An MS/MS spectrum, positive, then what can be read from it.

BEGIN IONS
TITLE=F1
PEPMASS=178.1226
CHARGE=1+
51.938 15
62.080 13
91.054 100 C7H7+ loss of C4H9NO
119.049 53 C8H7O+ loss of C3H9N
135.044 31
137.046 19
163.062 51
178.122 64 C11H16NO+ precursor
END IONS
The ion is C11H16NO+. Estimated probability 0.99. RT 9.2 min.

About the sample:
Mass spectrometer: Thermo Fusion
Sample metadata: run type: standard; method: positive ion mode; material: metabolite standards
Study: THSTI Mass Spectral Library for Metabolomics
